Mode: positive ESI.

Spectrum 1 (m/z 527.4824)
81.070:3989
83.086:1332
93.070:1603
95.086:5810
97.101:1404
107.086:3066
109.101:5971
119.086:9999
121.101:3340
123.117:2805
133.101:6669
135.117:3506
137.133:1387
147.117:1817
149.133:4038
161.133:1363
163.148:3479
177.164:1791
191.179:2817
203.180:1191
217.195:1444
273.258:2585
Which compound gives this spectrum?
Formula only (level 4): C36H62O2, [M+H]+. Eluted at 9.7 min.
Peak formulas, by exact mass: m/z 273.258 C20H33+; m/z 217.195 C16H25+; m/z 203.180 C15H23+; m/z 191.179 C14H23+; m/z 177.164 C13H21+; m/z 163.148 C12H19+; m/z 161.133 C12H17+; m/z 147.117 C11H15+; m/z 137.133 C10H17+; m/z 133.101 C10H13+; m/z 119.086 C9H11+; m/z 109.101 C8H13+; m/z 107.086 C8H11+; m/z 97.101 C7H13+; m/z 95.086 C7H11+; m/z 93.070 C7H9+; m/z 83.086 C6H11+; m/z 81.070 C6H9+

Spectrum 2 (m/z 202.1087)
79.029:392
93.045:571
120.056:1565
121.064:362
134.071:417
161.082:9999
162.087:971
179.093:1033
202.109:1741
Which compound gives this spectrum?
The ion is C10H12N5+. Eluted at 9.7 min.
Peak formulas, by exact mass: m/z 202.109 C10H12N5+ (precursor); m/z 161.082 C8H9N4+; m/z 134.071 C7H8N3+; m/z 120.056 C6H6N3+; m/z 93.045 C5H5N2+

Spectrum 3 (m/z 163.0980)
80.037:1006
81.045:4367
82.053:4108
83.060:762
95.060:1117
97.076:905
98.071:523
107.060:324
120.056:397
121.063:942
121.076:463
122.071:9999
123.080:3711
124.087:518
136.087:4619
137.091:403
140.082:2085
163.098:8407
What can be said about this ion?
The ion is C8H11N4+. Eluted at 9.7 min.
Peak formulas, by exact mass: m/z 163.098 C8H11N4+ (precursor); m/z 136.087 C7H10N3+; m/z 124.087 C6H10N3+; m/z 123.080 C6H9N3+•; m/z 122.071 C6H8N3+; m/z 121.076 C7H9N2+; m/z 98.071 C4H8N3+; m/z 97.076 C5H9N2+; m/z 95.060 C5H7N2+; m/z 83.060 C4H7N2+; m/z 81.045 C4H5N2+; m/z 80.037 C4H4N2+•

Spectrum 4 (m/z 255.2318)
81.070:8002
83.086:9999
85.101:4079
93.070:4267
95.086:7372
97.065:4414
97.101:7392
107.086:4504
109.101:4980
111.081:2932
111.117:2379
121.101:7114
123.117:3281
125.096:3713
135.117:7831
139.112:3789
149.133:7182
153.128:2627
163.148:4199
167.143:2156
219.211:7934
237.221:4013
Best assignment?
The ion is C16H31O2+. Likely class: Fatty Acyls. Eluted at 9.8 min.
Peak formulas, by exact mass: m/z 237.221 C16H29O+; m/z 219.211 C16H27+; m/z 167.143 C11H19O+; m/z 153.128 C10H17O+; m/z 139.112 C9H15O+; m/z 125.096 C8H13O+; m/z 111.117 C8H15+; m/z 111.081 C7H11O+; m/z 109.101 C8H13+; m/z 107.086 C8H11+; m/z 97.101 C7H13+; m/z 97.065 C6H9O+; m/z 95.086 C7H11+; m/z 93.070 C7H9+; m/z 85.101 C6H13+; m/z 83.086 C6H11+; m/z 81.070 C6H9+

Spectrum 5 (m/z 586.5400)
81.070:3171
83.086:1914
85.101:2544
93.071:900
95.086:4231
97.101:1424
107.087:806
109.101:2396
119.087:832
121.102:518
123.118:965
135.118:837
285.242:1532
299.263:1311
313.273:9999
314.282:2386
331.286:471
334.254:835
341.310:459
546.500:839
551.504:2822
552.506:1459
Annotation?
[M+NH4]+ of DG 16:0_16:0, C35H68O5 (rule-based lipid annotation). Eluted at 9.8 min.
Peak formulas, by exact mass: m/z 551.504 C35H67O4+; m/z 331.286 C19H39O4+; m/z 313.273 C19H37O3+; m/z 299.263 C21H33N+•; m/z 285.242 C17H33O3+; m/z 109.101 C8H13+; m/z 97.101 C7H13+; m/z 95.086 C7H11+; m/z 93.071 C7H9+; m/z 85.101 C6H13+; m/z 83.086 C6H11+; m/z 81.070 C6H9+

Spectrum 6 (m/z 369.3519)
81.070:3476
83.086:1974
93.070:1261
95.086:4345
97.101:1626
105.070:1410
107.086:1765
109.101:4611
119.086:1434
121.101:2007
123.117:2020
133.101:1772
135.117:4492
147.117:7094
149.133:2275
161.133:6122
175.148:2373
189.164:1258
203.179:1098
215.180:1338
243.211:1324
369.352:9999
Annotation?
The ion is C27H45+. Likely class: Steroids and steroid derivatives. Eluted at 9.8 min.
Peak formulas, by exact mass: m/z 369.352 C27H45+ (precursor); m/z 243.211 C18H27+; m/z 215.180 C16H23+; m/z 203.179 C15H23+; m/z 189.164 C14H21+; m/z 175.148 C13H19+; m/z 161.133 C12H17+; m/z 147.117 C11H15+; m/z 133.101 C10H13+; m/z 119.086 C9H11+; m/z 109.101 C8H13+; m/z 107.086 C8H11+; m/z 105.070 C8H9+; m/z 97.101 C7H13+; m/z 95.086 C7H11+; m/z 93.070 C7H9+; m/z 83.086 C6H11+; m/z 81.070 C6H9+

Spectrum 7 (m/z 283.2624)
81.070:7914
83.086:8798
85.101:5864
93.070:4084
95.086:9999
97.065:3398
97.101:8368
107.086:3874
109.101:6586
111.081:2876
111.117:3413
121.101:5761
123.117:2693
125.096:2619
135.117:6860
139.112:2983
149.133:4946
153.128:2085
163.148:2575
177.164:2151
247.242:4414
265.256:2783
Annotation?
C18H34O2, [M+H]+: FA 18:1 or an isomer (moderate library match). Double-bond position and branching are not determined. Class: fatty acid. Eluted at 9.8 min.
Peak formulas, by exact mass: m/z 247.242 C18H31+; m/z 139.112 C9H15O+; m/z 125.096 C8H13O+; m/z 111.117 C8H15+; m/z 111.081 C7H11O+; m/z 109.101 C8H13+; m/z 107.086 C8H11+; m/z 97.101 C7H13+; m/z 97.065 C6H9O+; m/z 95.086 C7H11+; m/z 93.070 C7H9+; m/z 85.101 C6H13+; m/z 83.086 C6H11+; m/z 81.070 C6H9+

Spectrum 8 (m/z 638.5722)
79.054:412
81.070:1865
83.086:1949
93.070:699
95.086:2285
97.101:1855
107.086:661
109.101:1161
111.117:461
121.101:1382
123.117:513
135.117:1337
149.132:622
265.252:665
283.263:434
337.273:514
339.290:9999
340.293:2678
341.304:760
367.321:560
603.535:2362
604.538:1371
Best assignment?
[M+NH4]+ of DG 18:1_18:1, C39H72O5 (rule-based lipid annotation). Double-bond positions are not determined. Eluted at 9.8 min.
Peak formulas, by exact mass: m/z 603.535 C39H71O4+; m/z 367.321 C23H43O3+; m/z 341.304 C21H41O3+; m/z 339.290 C21H39O3+; m/z 337.273 C21H37O3+; m/z 283.263 C18H35O2+; m/z 265.252 C18H33O+; m/z 111.117 C8H15+; m/z 109.101 C8H13+; m/z 107.086 C8H11+; m/z 97.101 C7H13+; m/z 95.086 C7H11+; m/z 93.070 C7H9+; m/z 83.086 C6H11+; m/z 81.070 C6H9+; m/z 79.054 C6H7+

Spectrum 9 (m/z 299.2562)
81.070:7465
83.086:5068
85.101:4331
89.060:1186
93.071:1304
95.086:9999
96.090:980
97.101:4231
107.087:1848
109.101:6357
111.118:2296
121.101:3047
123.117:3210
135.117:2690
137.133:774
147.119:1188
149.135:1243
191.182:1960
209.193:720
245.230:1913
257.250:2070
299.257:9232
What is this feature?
Ion formula probably C18H35O3+. Eluted at 9.8 min.
Peak formulas, by exact mass: m/z 299.257 C18H35O3+ (precursor); m/z 137.133 C10H17+; m/z 109.101 C8H13+; m/z 97.101 C7H13+; m/z 95.086 C7H11+; m/z 93.071 C7H9+; m/z 85.101 C6H13+; m/z 83.086 C6H11+; m/z 81.070 C6H9+

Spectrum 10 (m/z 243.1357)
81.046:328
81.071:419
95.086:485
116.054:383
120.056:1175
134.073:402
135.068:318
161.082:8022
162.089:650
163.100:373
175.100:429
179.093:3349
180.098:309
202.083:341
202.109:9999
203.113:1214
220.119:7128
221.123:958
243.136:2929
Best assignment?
The ion is C12H15N6+. Another ion of the same compound would help confirm this. Eluted at 9.8 min.
Peak formulas, by exact mass: m/z 243.136 C12H15N6+ (precursor); m/z 202.109 C10H12N5+; m/z 161.082 C8H9N4+; m/z 120.056 C6H6N3+; m/z 95.086 C7H11+; m/z 81.071 C6H9+

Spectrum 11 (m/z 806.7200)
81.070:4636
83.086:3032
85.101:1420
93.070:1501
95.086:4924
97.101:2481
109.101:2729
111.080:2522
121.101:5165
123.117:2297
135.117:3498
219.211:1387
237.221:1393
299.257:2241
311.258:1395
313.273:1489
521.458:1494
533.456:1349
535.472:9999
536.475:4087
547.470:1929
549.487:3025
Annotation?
Level 3: TG 47:2 | C50H92O6 | [M+NH4]+. Sum composition; the individual chains are not resolved. Eluted at 9.8 min.
Peak formulas, by exact mass: m/z 549.487 C35H65O4+; m/z 547.470 C35H63O4+; m/z 535.472 C34H63O4+; m/z 533.456 C34H61O4+; m/z 521.458 C33H61O4+; m/z 313.273 C19H37O3+; m/z 311.258 C19H35O3+; m/z 299.257 C18H35O3+; m/z 237.221 C16H29O+; m/z 219.211 C16H27+; m/z 111.080 C7H11O+; m/z 109.101 C8H13+; m/z 97.101 C7H13+; m/z 95.086 C7H11+; m/z 93.070 C7H9+; m/z 85.101 C6H13+; m/z 83.086 C6H11+; m/z 81.070 C6H9+

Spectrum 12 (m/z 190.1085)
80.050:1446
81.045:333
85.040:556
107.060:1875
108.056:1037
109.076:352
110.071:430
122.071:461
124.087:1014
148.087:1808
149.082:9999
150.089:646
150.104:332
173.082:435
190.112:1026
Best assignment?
The ion is C9H12N5+. Eluted at 9.8 min.
Peak formulas, by exact mass: m/z 173.082 C9H9N4+; m/z 149.082 C7H9N4+; m/z 148.087 C8H10N3+; m/z 124.087 C6H10N3+; m/z 122.071 C6H8N3+; m/z 110.071 C5H8N3+; m/z 108.056 C5H6N3+; m/z 107.060 C6H7N2+; m/z 80.050 C5H6N+

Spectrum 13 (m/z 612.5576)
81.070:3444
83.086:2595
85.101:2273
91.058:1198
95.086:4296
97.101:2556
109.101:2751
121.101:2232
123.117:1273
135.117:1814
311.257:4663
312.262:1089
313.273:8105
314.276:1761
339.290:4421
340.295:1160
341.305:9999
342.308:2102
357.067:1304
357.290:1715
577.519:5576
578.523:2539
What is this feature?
Level 3: DG 34:1 | C37H70O5 | [M+NH4]+. Eluted at 9.8 min.
Peak formulas, by exact mass: m/z 577.519 C37H69O4+; m/z 341.305 C21H41O3+; m/z 339.290 C21H39O3+; m/z 313.273 C19H37O3+; m/z 311.257 C19H35O3+; m/z 109.101 C8H13+; m/z 97.101 C7H13+; m/z 95.086 C7H11+; m/z 85.101 C6H13+; m/z 83.086 C6H11+; m/z 81.070 C6H9+

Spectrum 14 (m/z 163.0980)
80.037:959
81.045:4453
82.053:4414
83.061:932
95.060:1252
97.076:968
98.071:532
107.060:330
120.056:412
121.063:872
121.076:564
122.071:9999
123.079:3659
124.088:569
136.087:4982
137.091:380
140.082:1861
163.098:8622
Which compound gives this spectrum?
The ion is C8H11N4+. Eluted at 9.8 min.
Peak formulas, by exact mass: m/z 163.098 C8H11N4+ (precursor); m/z 136.087 C7H10N3+; m/z 123.079 C6H9N3+•; m/z 122.071 C6H8N3+; m/z 121.076 C7H9N2+; m/z 120.056 C6H6N3+; m/z 98.071 C4H8N3+; m/z 97.076 C5H9N2+; m/z 95.060 C5H7N2+; m/z 83.061 C4H7N2+; m/z 81.045 C4H5N2+

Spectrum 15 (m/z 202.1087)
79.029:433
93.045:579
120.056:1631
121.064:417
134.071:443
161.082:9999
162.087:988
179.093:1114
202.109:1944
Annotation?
The ion is C10H12N5+. Eluted at 9.9 min.
Peak formulas, by exact mass: m/z 202.109 C10H12N5+ (precursor); m/z 161.082 C8H9N4+; m/z 134.071 C7H8N3+; m/z 120.056 C6H6N3+; m/z 93.045 C5H5N2+; m/z 79.029 C4H3N2+

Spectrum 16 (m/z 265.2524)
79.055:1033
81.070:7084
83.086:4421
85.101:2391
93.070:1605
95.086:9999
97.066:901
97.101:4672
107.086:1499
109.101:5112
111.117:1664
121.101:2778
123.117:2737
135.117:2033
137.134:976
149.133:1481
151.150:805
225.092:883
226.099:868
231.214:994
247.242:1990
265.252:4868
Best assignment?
The ion is C18H33O+. Eluted at 9.9 min.
Peak formulas, by exact mass: m/z 265.252 C18H33O+ (precursor); m/z 247.242 C18H31+; m/z 111.117 C8H15+; m/z 109.101 C8H13+; m/z 107.086 C8H11+; m/z 97.101 C7H13+; m/z 97.066 C6H9O+; m/z 95.086 C7H11+; m/z 93.070 C7H9+; m/z 85.101 C6H13+; m/z 83.086 C6H11+; m/z 81.070 C6H9+; m/z 79.055 C6H7+

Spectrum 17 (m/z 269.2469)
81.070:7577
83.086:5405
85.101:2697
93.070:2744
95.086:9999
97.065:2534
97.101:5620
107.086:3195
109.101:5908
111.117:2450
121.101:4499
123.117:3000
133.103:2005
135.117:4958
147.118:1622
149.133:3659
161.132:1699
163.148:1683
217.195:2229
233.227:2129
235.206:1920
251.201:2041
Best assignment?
The ion is C17H33O2+. Eluted at 9.9 min.
Peak formulas, by exact mass: m/z 235.206 C16H27O+; m/z 233.227 C17H29+; m/z 217.195 C16H25+; m/z 111.117 C8H15+; m/z 109.101 C8H13+; m/z 107.086 C8H11+; m/z 97.101 C7H13+; m/z 97.065 C6H9O+; m/z 95.086 C7H11+; m/z 93.070 C7H9+; m/z 85.101 C6H13+; m/z 83.086 C6H11+; m/z 81.070 C6H9+

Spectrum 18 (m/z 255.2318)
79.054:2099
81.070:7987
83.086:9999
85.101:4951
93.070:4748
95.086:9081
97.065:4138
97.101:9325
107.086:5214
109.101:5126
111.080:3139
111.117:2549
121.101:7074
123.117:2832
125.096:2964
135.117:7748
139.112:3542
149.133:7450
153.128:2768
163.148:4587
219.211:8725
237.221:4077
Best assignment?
The ion is C16H31O2+. Likely class: Fatty Acyls. Eluted at 9.9 min.
Peak formulas, by exact mass: m/z 237.221 C16H29O+; m/z 219.211 C16H27+; m/z 153.128 C10H17O+; m/z 139.112 C9H15O+; m/z 125.096 C8H13O+; m/z 111.117 C8H15+; m/z 111.080 C7H11O+; m/z 109.101 C8H13+; m/z 107.086 C8H11+; m/z 97.101 C7H13+; m/z 97.065 C6H9O+; m/z 95.086 C7H11+; m/z 93.070 C7H9+; m/z 85.101 C6H13+; m/z 83.086 C6H11+; m/z 81.070 C6H9+; m/z 79.054 C6H7+

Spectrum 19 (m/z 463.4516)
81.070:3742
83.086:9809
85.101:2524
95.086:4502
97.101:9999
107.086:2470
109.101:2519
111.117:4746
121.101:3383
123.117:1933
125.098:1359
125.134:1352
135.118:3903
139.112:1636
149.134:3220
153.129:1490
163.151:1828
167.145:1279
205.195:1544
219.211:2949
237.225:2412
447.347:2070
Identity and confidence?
The ion is best explained as C31H59O2+. Eluted at 9.9 min.
Peak formulas, by exact mass: m/z 219.211 C16H27+; m/z 205.195 C15H25+; m/z 139.112 C9H15O+; m/z 111.117 C8H15+; m/z 109.101 C8H13+; m/z 107.086 C8H11+; m/z 97.101 C7H13+; m/z 95.086 C7H11+; m/z 85.101 C6H13+; m/z 83.086 C6H11+; m/z 81.070 C6H9+

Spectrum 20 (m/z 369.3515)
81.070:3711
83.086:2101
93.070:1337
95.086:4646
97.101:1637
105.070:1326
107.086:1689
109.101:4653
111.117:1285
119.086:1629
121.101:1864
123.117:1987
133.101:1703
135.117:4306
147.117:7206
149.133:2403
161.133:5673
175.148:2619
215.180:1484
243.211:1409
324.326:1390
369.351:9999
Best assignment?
The ion is C27H45+. Likely class: Steroids and steroid derivatives. Eluted at 9.9 min.
Peak formulas, by exact mass: m/z 369.351 C27H45+ (precursor); m/z 243.211 C18H27+; m/z 215.180 C16H23+; m/z 175.148 C13H19+; m/z 161.133 C12H17+; m/z 147.117 C11H15+; m/z 133.101 C10H13+; m/z 119.086 C9H11+; m/z 111.117 C8H15+; m/z 109.101 C8H13+; m/z 107.086 C8H11+; m/z 105.070 C8H9+; m/z 97.101 C7H13+; m/z 95.086 C7H11+; m/z 93.070 C7H9+; m/z 83.086 C6H11+; m/z 81.070 C6H9+

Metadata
Organisms in the study include: Homo sapiens, Propionibacterium acnes
MS platform: Q Exactive
Preparation in this study: Hair follicle extracts analysed by LC-MS/MS on a Q Exactive (untargeted); targeted detection on a triple quadrupole.
Data set: hair follicles propimycin detection
